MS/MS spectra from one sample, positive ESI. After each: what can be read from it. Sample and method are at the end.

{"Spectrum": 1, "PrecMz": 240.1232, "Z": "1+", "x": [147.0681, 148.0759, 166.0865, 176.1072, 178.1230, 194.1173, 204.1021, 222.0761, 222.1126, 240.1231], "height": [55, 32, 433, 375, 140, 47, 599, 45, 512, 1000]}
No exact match. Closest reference: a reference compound, CC(O)CNc1c(O)cccc1C(=O)O ([M+H]+ 212.0917), shifted by +28.0313 (+C2H4). Likely C12H17NO4, observed as [M+H]+. The scaffold is a hypothesis. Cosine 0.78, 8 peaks. It comes off at 2.4 min.
Peaks: 148.0759 = C9H10NO+ loss of C3H8O3; 166.0865 = C9H12NO2+ loss of C3H6O2; 176.1072 = C11H14NO+ loss of CH2O2 + H2O; 194.1173 = C11H16NO2+ loss of CH2O2; 204.1021 = C12H14NO2+ loss of 2 H2O; 222.1126 = C12H16NO3+ loss of H2O; 240.1231 = precursor

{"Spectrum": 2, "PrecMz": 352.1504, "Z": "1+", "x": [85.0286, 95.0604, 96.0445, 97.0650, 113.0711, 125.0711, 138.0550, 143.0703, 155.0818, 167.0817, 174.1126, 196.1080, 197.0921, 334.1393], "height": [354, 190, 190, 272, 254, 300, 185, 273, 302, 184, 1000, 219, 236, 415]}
Ion formula C16H22N3O6+; adduct and structure open. It comes off at 2.4 min.
Peaks: 85.0286 = C4H5O2+; 95.0604 = C5H7N2+; 96.0445 = C5H6NO+; 97.0650 = C6H9O+; 113.0711 = C5H9N2O+; 125.0711 = C6H9N2O+; 138.0550 = C7H8NO2+; 143.0703 = C7H11O3+; 155.0818 = C7H11N2O2+; 167.0817 = C8H11N2O2+; 174.1126 = C8H16NO3+; 196.1080 = C9H14N3O2+; 197.0921 = C9H13N2O3+; 334.1393 = C16H20N3O5+ loss of H2O

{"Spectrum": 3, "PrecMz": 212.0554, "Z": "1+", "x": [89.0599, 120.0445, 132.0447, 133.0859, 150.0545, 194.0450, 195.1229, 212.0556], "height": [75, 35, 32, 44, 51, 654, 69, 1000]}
Ion C9H10NO5+, likely [M+H]+ of C9H9NO5; structure open. It comes off at 1.9 min.
Peaks: 120.0445 = C7H6NO+ loss of C2H4O4; 132.0447 = C8H6NO+ loss of CH4O4; 150.0545 = C8H8NO2+ loss of CH2O3; 194.0450 = C9H8NO4+ loss of H2O; 212.0556 = precursor

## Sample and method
Source given for the study: environmental samples
Instrument: Q Exactive
Material: reef water dissolved organic matter
Setting: coral reef
Study: Moorea2021 Diel PearlJam Recharge
